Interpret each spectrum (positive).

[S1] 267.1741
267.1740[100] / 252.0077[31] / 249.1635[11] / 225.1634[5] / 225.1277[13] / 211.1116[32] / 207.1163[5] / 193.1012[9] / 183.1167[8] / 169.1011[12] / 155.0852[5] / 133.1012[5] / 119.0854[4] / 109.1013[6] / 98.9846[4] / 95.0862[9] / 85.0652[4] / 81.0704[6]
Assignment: The ion is C19H23O+. Estimated probability 1.00. RT 10.7 min.
Peak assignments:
- 267.1740 precursor
- 225.1277 C16H17O+
- 211.1116 C15H15O+
- 193.1012 C15H13+
- 183.1167 C14H15+
- 169.1011 C13H13+
- 155.0852 C12H11+
- 133.1012 C10H13+
- 119.0854 C9H11+
- 109.1013 C8H13+
- 95.0862 C7H11+
- 85.0652 C5H9O+
- 81.0704 C6H9+

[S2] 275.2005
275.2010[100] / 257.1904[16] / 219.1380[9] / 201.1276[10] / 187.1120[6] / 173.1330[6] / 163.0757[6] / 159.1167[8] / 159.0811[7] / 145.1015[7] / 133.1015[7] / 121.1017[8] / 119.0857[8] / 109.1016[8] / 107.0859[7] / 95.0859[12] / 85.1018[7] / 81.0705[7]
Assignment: The ion is C18H27O2+. Estimated probability 1.00. RT 10.7 min.
Peak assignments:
- 275.2010 precursor
- 257.1904 C18H25O+
- 219.1380 C14H19O2+
- 201.1276 C14H17O+
- 187.1120 C13H15O+
- 173.1330 C13H17+
- 163.0757 C10H11O2+
- 159.1167 C12H15+
- 159.0811 C11H11O+
- 133.1015 C10H13+
- 121.1017 C9H13+
- 119.0857 C9H11+
- 109.1016 C8H13+
- 107.0859 C8H11+
- 95.0859 C7H11+
- 85.1018 C6H13+
- 81.0705 C6H9+

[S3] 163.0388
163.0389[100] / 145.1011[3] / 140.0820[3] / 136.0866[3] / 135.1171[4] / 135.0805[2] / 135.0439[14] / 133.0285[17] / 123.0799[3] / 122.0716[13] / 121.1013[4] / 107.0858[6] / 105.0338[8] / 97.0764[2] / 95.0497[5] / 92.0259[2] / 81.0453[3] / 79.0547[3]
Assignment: The ion is C9H7O3+. Estimated probability 0.93. RT 10.8 min.
Peak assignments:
- 163.0389 precursor
- 135.0439 C8H7O2+
- 133.0285 C8H5O2+
- 105.0338 C7H5O+
- 92.0259 C6H4O+•
- 79.0547 C6H7+

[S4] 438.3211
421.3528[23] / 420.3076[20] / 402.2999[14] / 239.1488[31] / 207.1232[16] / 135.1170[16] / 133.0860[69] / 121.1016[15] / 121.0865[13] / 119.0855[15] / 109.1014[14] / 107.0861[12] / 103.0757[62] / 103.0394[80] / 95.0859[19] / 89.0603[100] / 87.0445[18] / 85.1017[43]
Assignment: The ion is C25H44NO5+. Estimated probability 0.93. RT 10.8 min.
Peak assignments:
- 402.2999 C25H40NO3+
- 207.1232 C9H19O5+
- 135.1170 C10H15+
- 121.1016 C9H13+
- 121.0865 C5H13O3+
- 119.0855 C9H11+
- 109.1014 C8H13+
- 107.0861 C8H11+
- 103.0757 C5H11O2+
- 103.0394 C4H7O3+
- 95.0859 C7H11+
- 87.0445 C4H7O2+
- 85.1017 C6H13+

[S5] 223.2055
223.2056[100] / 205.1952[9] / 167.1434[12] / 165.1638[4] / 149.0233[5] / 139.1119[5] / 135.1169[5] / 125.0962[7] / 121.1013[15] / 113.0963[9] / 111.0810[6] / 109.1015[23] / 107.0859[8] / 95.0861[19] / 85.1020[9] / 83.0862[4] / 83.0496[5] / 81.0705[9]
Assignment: Ion C15H27O+, likely [M+H]+ of C15H26O; structure open. Estimated probability 0.74. RT 10.8 min.
Peak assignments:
- 223.2056 precursor
- 205.1952 C15H25+
- 167.1434 C11H19O+
- 165.1638 C12H21+
- 139.1119 C9H15O+
- 135.1169 C10H15+
- 125.0962 C8H13O+
- 121.1013 C9H13+
- 113.0963 C7H13O+
- 111.0810 C7H11O+
- 109.1015 C8H13+
- 107.0859 C8H11+
- 95.0861 C7H11+
- 85.1020 C6H13+
- 83.0862 C6H11+
- 83.0496 C5H7O+
- 81.0705 C6H9+

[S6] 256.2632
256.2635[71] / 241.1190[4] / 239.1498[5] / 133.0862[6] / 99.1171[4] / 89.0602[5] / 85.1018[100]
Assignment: The ion is C16H34NO+. Estimated probability 0.99. RT 10.9 min.
Peak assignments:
- 256.2635 precursor
- 85.1018 C6H13+

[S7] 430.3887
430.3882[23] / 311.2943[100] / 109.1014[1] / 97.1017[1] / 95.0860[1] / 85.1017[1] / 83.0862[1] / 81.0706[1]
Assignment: The ion is C25H52NO4+. Class: Fatty Acyls. Estimated probability 0.93. RT 10.9 min.
Peak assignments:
- 430.3882 precursor
- 311.2943 C20H39O2+

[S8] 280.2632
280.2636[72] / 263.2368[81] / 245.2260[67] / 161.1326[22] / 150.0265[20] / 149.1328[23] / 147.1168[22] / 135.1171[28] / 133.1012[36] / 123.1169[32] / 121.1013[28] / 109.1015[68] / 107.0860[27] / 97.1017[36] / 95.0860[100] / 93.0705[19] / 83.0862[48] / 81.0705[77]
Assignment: The ion is C18H34NO+. Class: Fatty Acyls. Estimated probability 0.99. RT 10.9 min.
Peak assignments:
- 280.2636 precursor
- 263.2368 C18H31O+
- 149.1328 C11H17+
- 147.1168 C11H15+
- 135.1171 C10H15+
- 133.1012 C10H13+
- 123.1169 C9H15+
- 121.1013 C9H13+
- 109.1015 C8H13+
- 107.0860 C8H11+
- 97.1017 C7H13+
- 95.0860 C7H11+
- 93.0705 C7H9+
- 83.0862 C6H11+
- 81.0705 C6H9+

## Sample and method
Source given for the study: environmental samples
MS platform: Q Exactive
Preparation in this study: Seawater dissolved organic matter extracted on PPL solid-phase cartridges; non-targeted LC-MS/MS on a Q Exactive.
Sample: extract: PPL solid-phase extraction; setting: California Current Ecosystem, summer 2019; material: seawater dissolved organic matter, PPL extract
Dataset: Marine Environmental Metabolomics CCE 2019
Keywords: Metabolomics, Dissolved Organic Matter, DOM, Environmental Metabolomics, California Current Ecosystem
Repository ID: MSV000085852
